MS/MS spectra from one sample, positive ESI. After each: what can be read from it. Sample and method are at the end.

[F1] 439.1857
w [below 5%]:
421.2683 / 297.1112 / 296.1042 / 109.0653 / 86.0971
m [5-25%]:
394.2973 / 394.1653 [C23H24NO5+ loss of CH3NO] / 380.1125 [C21H18NO6+ loss of C3H9N] / 351.0866 [C20H15O6+ loss of C4H12N2] / 310.2383 / 298.1076 [C17H16NO4+] / 291.0655 [C18H11O4+] / 265.0861 [C17H13O3+] / 244.0606 [C13H10NO4+] / 116.0710 [C5H10NO2+] / 84.0815 [C5H10N+]
s [above 25% of base peak]:
439.1847 [C24H27N2O6+ (precursor)] / 422.1603 [C24H24NO6+ loss of NH3] / 323.0917 [C19H15O5+] / 256.0607 [C14H10NO4+] / 201.0548 [C12H9O3+] / 137.0600 [C8H9O2+]
Call: The ion is C24H27N2O6+. Retention time: 4.5 min.

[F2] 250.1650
w [below 5%]:
233.1387 / 123.1171 / 105.0703 / 93.0704 / 81.0705
m [5-25%]:
169.1225 [C10H17O2+ loss of CH7NO3] / 161.0963 [C11H13O+ loss of H11NO4] / 109.1016 [C8H13+] / 107.0860 [C8H11+] / 91.0548 [C7H7+]
s [above 25% of base peak]:
215.1280 [C11H19O4+ loss of H2O + NH3] / 197.1174 [C11H17O3+ loss of 2 H2O + NH3] / 179.1068 [C11H15O2+ loss of H9NO3] / 151.1119 [C10H15O+ loss of CH9NO4] / 133.1014 [C10H13+]
Call: C11H24NO5+; most likely C11H20O5 as [M+NH4]+. No structure assigned. Retention time: 4.5 min.
Candidates for C11H20O5 [M+NH4]+, with the chance of each: 3-hydroxyundecanedioic acid, O=C(O)CCCCCCCC(O)CC(=O)O, p=0.15; something else, p=0.85

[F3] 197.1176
w [below 5%]:
154.0570 / 83.0862 [C6H11+]
m [5-25%]:
197.1172 [C11H17O3+ (precursor)] / 179.1068 [C11H15O2+ loss of H2O] / 161.0963 [C11H13O+ loss of 2 H2O] / 145.0518 / 143.0858 [C11H11+ loss of 3 H2O] / 136.0464 / 125.0794 / 123.1171 [C9H15+ loss of C2H2O3] / 119.0859 [C9H11+ loss of C2H6O3] / 107.0860 [C8H11+ loss of C3H6O3] / 95.0497 [C6H7O+] / 93.0705 [C7H9+] / 83.0498 [C5H7O+] / 81.0706 [C6H9+] / 79.0549 [C6H7+]
s [above 25% of base peak]:
151.1120 [C10H15O+ loss of CH2O2] / 133.1014 [C10H13+ loss of CH2O2 + H2O] / 109.1016 [C8H13+ loss of C3H4O3] / 105.0704 [C8H9+ loss of C3H8O3] / 91.0549 [C7H7+]
Call: The ion is C11H17O3+. Retention time: 4.5 min.

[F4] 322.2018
w [below 5%]:
286.1806 [C18H24NO2+ loss of 2 H2O] / 286.1261 / 258.1855 [C17H24NO+ loss of CH2O2 + H2O] / 148.1119 [C10H14N+] / 147.0638 / 146.0602 [C9H8NO+] / 134.0966 [C9H12N+]
m [5-25%]:
304.1909 [C18H26NO3+ loss of H2O] / 276.1960 [C17H26NO2+ loss of CH2O2]
s [above 25% of base peak]:
322.2016 [C18H28NO4+ (precursor)]
Call: The ion is C18H28NO4+. Retention time: 4.5 min.

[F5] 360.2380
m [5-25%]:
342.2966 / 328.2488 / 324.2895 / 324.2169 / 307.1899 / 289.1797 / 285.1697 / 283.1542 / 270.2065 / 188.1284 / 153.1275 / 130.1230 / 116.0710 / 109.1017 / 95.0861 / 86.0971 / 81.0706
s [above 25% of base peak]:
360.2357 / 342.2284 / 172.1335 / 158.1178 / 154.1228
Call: Unassigned. Retention time: 4.5 min.

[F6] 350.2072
w [below 5%]:
322.2127 / 191.1180 / 82.0658
m [5-25%]:
286.1916 [C17H24N3O+ loss of CH2O2 + H2O] / 276.2073 [C16H26N3O+ loss of C2H2O3] / 259.1806 [C16H23N2O+ loss of C2H5NO3] / 221.1287 [C12H17N2O2+] / 204.1021 [C12H14NO2+] / 193.1339 [C11H17N2O+] / 176.1072 [C11H14NO+] / 148.1122 [C10H14N+] / 137.0711 [C7H9N2O+] / 86.0971 [C5H12N+]
s [above 25% of base peak]:
350.2046 [C18H28N3O4+ (precursor)] / 304.2021 [C17H26N3O2+ loss of CH2O2] / 84.0815 [C5H10N+]
Call: Best ion formula, uncertain: C18H28N3O4+. Retention time: 4.6 min.

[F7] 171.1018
w [below 5%]:
135.0806 / 111.0809 / 101.0966 / 93.0705 [C7H9+ loss of C2H6O3] / 91.0548
m [5-25%]:
107.0860 [C8H11+ loss of CH2O2 + H2O] / 83.0498 [C5H7O+ loss of C4H8O2] / 81.0706 [C6H9+ loss of C3H6O3] / 79.0549 [C6H7+ loss of C3H8O3]
s [above 25% of base peak]:
125.0964 [C8H13O+ loss of CH2O2] / 97.1017 [C7H13+ loss of C2H2O3] / 83.0862 [C6H11+ loss of C3H4O3]
Call: The ion is C9H15O3+. Retention time: 4.6 min.

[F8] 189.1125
w [below 5%]:
143.1068 [C8H15O2+ loss of CH2O2] / 111.0808 [C7H11O+ loss of C2H6O3] / 93.0704 [C7H9+ loss of C2H8O4] / 83.0498 [C5H7O+]
m [5-25%]:
171.1017 [C9H15O3+ loss of H2O] / 153.0911 [C9H13O2+ loss of 2 H2O] / 135.0806 [C9H11O+ loss of 3 H2O] / 107.0860 [C8H11+ loss of CH6O4] / 81.0705 [C6H9+] / 79.0549 [C6H7+]
s [above 25% of base peak]:
189.1123 [C9H17O4+ (precursor)] / 125.0963 [C8H13O+ loss of CH2O2 + H2O] / 97.1017 [C7H13+ loss of C2H4O4] / 83.0862 [C6H11+]
Call: [M+H]+, C9H16O4, O=C(O)CCCCCCCC(=O)O, Azelaic acid [level 2]. Retention time: 4.6 min.

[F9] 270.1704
m [5-25%]:
206.1541 [C13H20NO+ loss of CH2O2 + H2O] / 195.1381 [C12H19O2+ loss of C2H5NO2] / 159.1169 [C12H15+] / 151.1119 [C10H15O+] / 121.1015 / 118.0502 [C4H8NO3+] / 97.0653 [C6H9O+] / 95.0861 [C7H11+] / 91.0548 [C7H7+] / 83.0498 [C5H7O+] / 81.0705 [C6H9+] / 79.0549 [C6H7+]
s [above 25% of base peak]:
270.1704 [C14H24NO4+ (precursor)] / 252.1595 [C14H22NO3+ loss of H2O] / 177.1275 [C12H17O+ loss of C2H7NO3] / 153.1275 [C10H17O+] / 149.1326 [C11H17+] / 135.1170 [C10H15+] / 133.1014 [C10H13+] / 107.0860 [C8H11+] / 93.0704 [C7H9+] / 76.0400 [C2H6NO2+]
Call: C14H24NO4+; most likely C14H23NO4 as [M+H]+. No structure assigned. Retention time: 4.6 min.
Candidates for C14H23NO4 [M+H]+, with the chance of each: CCCCCC1C(=O)CCC1CC(=O)NCC(=O)O (in silico), p=0.12; something else, p=0.88

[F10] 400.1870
w [below 5%]:
309.1603 / 253.0973 / 170.0963 / 165.0700 / 133.0862 / 130.0863 / 91.0548
m [5-25%]:
382.1762 [C21H24N3O4+ loss of H2O] / 336.1709 [C20H22N3O2+ loss of CH2O2 + H2O] / 293.1651 [C19H21N2O+] / 265.1700 [C18H21N2+] / 227.1181 [C14H15N2O+] / 226.0864 [C14H12NO2+] / 184.1122 [C13H14N+]
s [above 25% of base peak]:
400.1871 [C21H26N3O5+ (precursor)] / 356.1971 [C20H26N3O3+ loss of CO2] / 354.1815 [C20H24N3O3+ loss of CH2O2] / 310.1916 [C19H24N3O+ loss of C2H2O4] / 225.1024 [C14H13N2O+] / 182.0967 [C13H12N+] / 86.0971 [C5H12N+] / 84.0815 [C5H10N+]
Call: Best ion formula, uncertain: C21H26N3O5+. Retention time: 4.6 min.

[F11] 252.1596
m [5-25%]:
234.1487 / 206.1365 / 182.0813 / 159.1170 [C12H15+ loss of C2H7NO3] / 135.0809 [C9H11O+] / 121.1015 / 119.0860 / 117.0704 / 105.0704 [C8H9+] / 95.0861 [C7H11+] / 91.0548 / 81.0706 [C6H9+] / 79.0550 [C6H7+]
s [above 25% of base peak]:
252.1595 [C14H22NO3+ (precursor)] / 206.1542 [C13H20NO+ loss of CH2O2] / 177.1276 [C12H17O+ loss of C2H5NO2] / 149.1327 [C11H17+] / 135.1171 [C10H15+] / 133.1015 [C10H13+] / 107.0860 [C8H11+] / 93.0705 [C7H9+] / 76.0401 [C2H6NO2+]
Call: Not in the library, but it fragments like *N=CC(=O)O with * = one 8:1 acyl chain offset by +54.0470 = +C4H6. 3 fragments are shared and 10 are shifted. That gives C14H21NO3 ([M+H]+). Treat the relationship as a lead only. May be an in-source fragment of F9. Retention time: 4.6 min.

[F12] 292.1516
w [below 5%]:
246.1127 / 116.0498 [C8H6N+]
m [5-25%]:
239.1642 [C14H23O3+ loss of NNaO] / 228.1021 / 221.1538 [C14H21O2+ loss of H2NNaO2] / 195.1381 [C12H19O2+ loss of C2H4NNaO2] / 157.0861 [C8H13O3+] / 155.1068 [C9H15O2+] / 137.0963 [C9H13O+] / 123.0808 [C8H11O+] / 121.0652 [C8H9O+] / 99.0810 [C6H11O+] / 97.0653 [C6H9O+] / 95.0861 [C7H11+] / 95.0497 [C6H7O+] / 93.0704 [C7H9+] / 91.0548 [C7H7+] / 83.0862 [C6H11+] / 79.0549 [C6H7+]
s [above 25% of base peak]:
292.1516 [C14H23NNaO4+ (precursor)] / 139.0755 [C8H11O2+] / 111.0809 [C7H11O+]
Call: The ion is C14H23NNaO4+. This ion alone may not settle the call. Retention time: 4.6 min.

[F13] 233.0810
w [below 5%]:
177.0912 / 151.1119 / 145.0650 / 133.1014 / 131.0859 / 120.0810 / 117.0703 / 115.0546 / 86.0971
m [5-25%]:
233.0807 [C13H13O4+ (precursor)] / 215.0704 [C13H11O3+ loss of H2O] / 189.0912 [C12H13O2+ loss of CO2] / 174.0677 [C11H10O2+•] / 160.0520 / 157.0649 [C11H9O+ loss of C2H4O3] / 129.0702 [C10H9+]
s [above 25% of base peak]:
187.0755 [C12H11O2+ loss of CH2O2] / 175.0756 [C11H11O2+ loss of C2H2O2]
Call: C13H13O4+; most likely C13H12O4 as [M+H]+. No structure assigned. Retention time: 4.6 min.

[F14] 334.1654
w [below 5%]:
239.1067 [C16H15O2+ loss of C2H9NO3] / 179.0702
m [5-25%]:
263.1067 [C18H15O2+ loss of H9NO3] / 205.0860 [C12H13O3+] / 187.0755 [C12H11O2+] / 161.0598 [C10H9O2+] / 145.0649 [C10H9O+] / 107.0496 [C7H7O+]
s [above 25% of base peak]:
281.1173 [C18H17O3+ loss of 2 H2O + NH3] / 133.0650 [C9H9O+]
Call: The ion is C18H24NO5+. Retention time: 4.6 min.

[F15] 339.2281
w [below 5%]:
321.1789 / 303.2066 / 165.0911 [C10H13O2+] / 165.0548 / 148.1120 / 146.0965 / 136.0757 / 134.0965 / 121.1016 / 81.0706 / 80.0502 [C5H6N+]
m [5-25%]:
321.2176 [C18H29N2O3+ loss of H2O] / 275.2119 [C17H27N2O+ loss of CH2O2 + H2O] / 258.1853 [C17H24NO+ loss of CH7NO3] / 210.1489 [C12H20NO2+] / 192.1384 [C12H18NO+] / 182.0814 [C9H12NO3+] / 164.0707 [C9H10NO2+] / 130.0865 [C6H12NO2+] / 84.0814 [C5H10N+]
s [above 25% of base peak]:
339.2279 [C18H31N2O4+ (precursor)] / 276.1960 [C17H26NO2+ loss of CH5NO2]
Call: The ion is C18H31N2O4+. Retention time: 4.7 min.

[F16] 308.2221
w [below 5%]:
290.1793 / 267.1203 / 248.2009 [C16H26NO+ loss of C2H4O2] / 163.1355 / 120.0811 [C8H10N+] / 105.0704
m [5-25%]:
272.2008 [C18H26NO+ loss of 2 H2O] / 122.0967 [C8H12N+]
s [above 25% of base peak]:
308.2220 [C18H30NO3+ (precursor)] / 290.2114 [C18H28NO2+ loss of H2O]
Call: The ion is C18H30NO3+. Retention time: 4.7 min.

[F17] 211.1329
m [5-25%]:
193.1223 [C12H17O2+ loss of H2O] / 165.1274 [C11H17O+ loss of CH2O2] / 133.1012 [C10H13+ loss of C2H6O3] / 131.0856 / 129.0700 [C10H9+ loss of C2H10O3] / 123.1170 [C9H15+ loss of C3H4O3] / 121.1014 / 109.0651 [C7H9O+] / 107.0859 [C8H11+] / 97.0652 [C6H9O+] / 95.0860 [C7H11+] / 95.0496 [C6H7O+] / 93.0704 [C7H9+] / 91.0548 [C7H7+] / 83.0497 [C5H7O+] / 79.0549 [C6H7+]
s [above 25% of base peak]:
175.1118 [C12H15O+ loss of 2 H2O] / 157.1012 [C12H13+ loss of 3 H2O] / 147.1168 [C11H15+ loss of CH2O2 + H2O] / 119.0858 [C9H11+ loss of C3H8O3] / 105.0703 [C8H9+] / 81.0705 [C6H9+]
Call: Level 3: related to FA 12:2;O2, with -H2O (-18.0106 Da). 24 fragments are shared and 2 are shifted. Ion formula C12H19O3+. Treat the relationship as a lead only. Retention time: 4.7 min.

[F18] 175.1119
w [below 5%]:
152.0594 / 147.0807 [C10H11O+ loss of C2H4] / 143.0542 / 142.0779 / 134.0493 / 133.0653 / 130.0652 / 117.0388 / 109.0654 [C7H9O+ loss of C5H6] / 97.0653 [C6H9O+ loss of C6H6] / 93.0705 [C7H9+ loss of C5H6O] / 81.0706 [C6H9+ loss of C6H6O] / 79.0549 [C6H7+ loss of C6H8O]
m [5-25%]:
147.1170 [C11H15+ loss of CO] / 133.1014 [C10H13+ loss of C2H2O] / 131.0858 [C10H11+ loss of C2H4O] / 129.0702 [C10H9+ loss of C2H6O] / 119.0860 [C9H11+ loss of C3H4O] / 105.0704 [C8H9+ loss of C4H6O] / 91.0549 [C7H7+ loss of C5H8O]
s [above 25% of base peak]:
175.1120 [C12H15O+ (precursor)] / 157.1014 [C12H13+ loss of H2O]
Call: The ion is C12H15O+. Possibly formed in the source. Retention time: 4.7 min.

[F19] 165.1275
w [below 5%]:
137.0963 / 109.1018 / 95.0497 / 85.0654 / 83.0498 [C5H7O+ loss of C6H10]
m [5-25%]:
123.1171 [C9H15+ loss of C2H2O] / 123.0808 [C8H11O+ loss of C3H6] / 109.0653 [C7H9O+ loss of C4H8] / 107.0860 [C8H11+ loss of C3H6O] / 97.0654 [C6H9O+ loss of C5H8] / 95.0861 [C7H11+ loss of C4H6O] / 93.0705 [C7H9+ loss of C4H8O] / 91.0548 [C7H7+ loss of C4H10O] / 79.0549 [C6H7+ loss of C5H10O]
s [above 25% of base peak]:
165.1276 [C11H17O+ (precursor)] / 147.1170 [C11H15+ loss of H2O] / 121.1016 / 119.0859 [C9H11+ loss of C2H6O] / 105.0704 [C8H9+ loss of C3H8O] / 81.0706 [C6H9+ loss of C5H8O]
Call: The ion is C11H17O+. Retention time: 4.7 min.

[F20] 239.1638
s [above 25% of base peak]:
239.1616 / 221.1532 [C14H21O2+ loss of H2O] / 203.1433 [C14H19O+ loss of 2 H2O] / 193.1590 [C13H21O+ loss of CH2O2] / 175.1483 [C13H19+ loss of CH2O2 + H2O] / 161.1326 [C12H17+ loss of C2H6O3] / 151.0755 [C9H11O2+ loss of C5H12O] / 137.0963 [C9H13O+] / 133.1014 [C10H13+] / 123.0808 [C8H11O+] / 119.0859 [C9H11+] / 115.0394 / 113.0601 [C6H9O2+] / 109.1016 [C8H13+] / 105.0704 [C8H9+] / 99.0810 [C6H11O+] / 97.0653 [C6H9O+] / 95.0861 [C7H11+] / 93.0705 [C7H9+] / 87.0447 [C4H7O2+] / 81.0706 [C6H9+] / 79.0549 [C6H7+]
Call: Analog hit: 5-hydroxyculmorin | CC1(C)C(O)CCC2(C)C3C(O)CC2(C)C(O)C31 | [M+H-H2O]+ | delta +1.9793 | +O -CH2. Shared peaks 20, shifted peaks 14. Ion formula C14H23O3+. Treat the relationship as a lead only. Retention time: 4.8 min.

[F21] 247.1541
w [below 5%]:
183.1381 / 133.1013 [C10H13+] / 129.0701 / 109.0652 / 107.0860 [C8H11+] / 97.0653 [C6H9O+] / 95.0860 / 93.0704 / 79.0548
m [5-25%]:
211.1328 [C12H19O3+ loss of 2 H2O] / 193.1225 [C12H17O2+ loss of 3 H2O] / 175.1119 [C12H15O+ loss of H8O4] / 157.1013 [C12H13+ loss of H10O5] / 123.1171 [C9H15+] / 121.1015 / 119.0858 [C9H11+] / 105.0703 [C8H9+] / 91.0548 [C7H7+] / 81.0705 [C6H9+]
s [above 25% of base peak]:
229.1435 [C12H21O4+ loss of H2O] / 165.1275 [C11H17O+ loss of CH6O4] / 147.1169 [C11H15+]
Call: C12H23O5+; most likely C12H22O5 as [M+H]+. No structure assigned. Retention time: 4.8 min.
Candidates for C12H22O5 [M+H]+, with the chance of each: 3-hydroxydodecanedioic acid, O=C(O)CCCCCCCCC(O)CC(=O)O, p=0.43; 6-hydroxydodecanedioic acid, O=C(O)CCCCCC(O)CCCCC(=O)O, p=0.08; 5-hydroxydodecanedioic acid, O=C(O)CCCCCCC(O)CCCC(=O)O, p=0.05; something else, p=0.44

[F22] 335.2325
w [below 5%]:
317.2175 / 299.2011 / 293.2224 [C17H29N2O2+ loss of C2H2O] / 291.2430 [C18H31N2O+ loss of CO2] / 289.2278 [C18H29N2O+ loss of CH2O2] / 271.2053 / 248.2011 [C16H26NO+ loss of C3H5NO2] / 232.2061 [C16H26N+] / 206.1906 [C14H24N+] / 172.0972 [C8H14NO3+] / 154.0862 [C8H12NO2+] / 128.1073 [C7H14NO+] / 126.0917 [C7H12NO+] / 120.0812 [C8H10N+] / 95.0862 [C7H11+] / 86.0971 [C5H12N+] / 85.0654 [C5H9O+] / 81.0706 [C6H9+]
m [5-25%]:
164.1436 [C11H18N+] / 130.0865 [C6H12NO2+] / 84.0814 [C5H10N+]
s [above 25% of base peak]:
335.2332 [C19H31N2O3+ (precursor)]
Call: C19H31N2O3+; most likely C19H30N2O3 as [M+H]+. No structure assigned. Retention time: 4.8 min.

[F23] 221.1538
m [5-25%]:
151.0755 [C9H11O2+ loss of C5H10] / 147.1169 [C11H15+ loss of C3H6O2] / 147.0806 [C10H11O+ loss of C4H10O] / 137.0963 [C9H13O+ loss of C5H8O] / 109.1016 [C8H13+] / 107.0860 [C8H11+] / 107.0496 [C7H7O+] / 93.0704 [C7H9+] / 81.0705 [C6H9+] / 79.0549 [C6H7+]
s [above 25% of base peak]:
221.1535 [C14H21O2+ (precursor)] / 203.1433 [C14H19O+ loss of H2O] / 193.1589 [C13H21O+ loss of CO] / 185.1326 [C14H17+ loss of 2 H2O] / 175.1483 [C13H19+ loss of CH2O2] / 161.1326 [C12H17+ loss of C2H4O2] / 133.1014 [C10H13+ loss of C4H8O2] / 123.0807 [C8H11O+ loss of C6H10O] / 119.0859 [C9H11+] / 105.0704 [C8H9+] / 95.0861 [C7H11+] / 91.0548 [C7H7+]
Call: The ion is C14H21O2+. Co-elutes with F20, which gives this ion as a fragment: possibly formed in the source. Retention time: 4.8 min.

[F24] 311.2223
m [5-25%]:
147.1170 [C11H15+] / 145.1013 [C11H13+] / 119.0859 [C9H11+] / 109.1016 [C8H13+]
s [above 25% of base peak]:
293.2113 [C18H29O3+ loss of H2O] / 275.2007 [C18H27O2+ loss of 2 H2O] / 235.1694 [C15H23O2+ loss of C3H8O2] / 196.1334 / 189.1122 [C9H17O4+] / 168.1384 / 139.1118 [C9H15O+] / 133.1013 [C10H13+] / 125.0964 [C8H13O+] / 107.0860 [C8H11+] / 105.0703 [C8H9+] / 99.0809 [C6H11O+] / 97.1017 [C7H13+] / 95.0861 [C7H11+] / 93.0704 [C7H9+] / 83.0861 [C6H11+] / 81.0705 [C6H9+] / 79.0549 [C6H7+]
Call: The ion is C18H31O4+. Retention time: 4.8 min.

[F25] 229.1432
w [below 5%]:
95.0861 [C7H11+]
m [5-25%]:
211.1326 / 201.0660 / 193.1227 [C12H17O2+ loss of 2 H2O] / 175.1120 [C12H15O+ loss of 3 H2O] / 169.1224 / 157.1014 [C12H13+ loss of H8O4] / 141.1275 / 133.1014 [C10H13+ loss of C2H8O4] / 123.1171 [C9H15+] / 121.1016 / 119.0859 [C9H11+] / 107.0860 [C8H11+] / 105.0704 [C8H9+] / 99.0810 [C6H11O+] / 97.0653 [C6H9O+] / 93.0704 [C7H9+] / 91.0548 [C7H7+] / 81.0706 [C6H9+]
s [above 25% of base peak]:
229.1435 [C12H21O4+ (precursor)] / 165.1276 [C11H17O+ loss of CH2O2 + H2O] / 147.1170 [C11H15+ loss of CH6O4]
Call: Tentative: FA 12:2;O2 (C12H20O4, [M+H]+). Retention time: 4.8 min.

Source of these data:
Species: Mus musculus
Mass spectrometer: Q Exactive
Preparation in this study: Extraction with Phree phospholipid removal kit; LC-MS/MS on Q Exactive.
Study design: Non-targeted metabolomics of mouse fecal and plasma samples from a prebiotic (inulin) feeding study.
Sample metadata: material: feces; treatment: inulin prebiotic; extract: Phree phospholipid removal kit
Data set: Plasma and Fecal Samples
Keywords: metabolomics, plasma
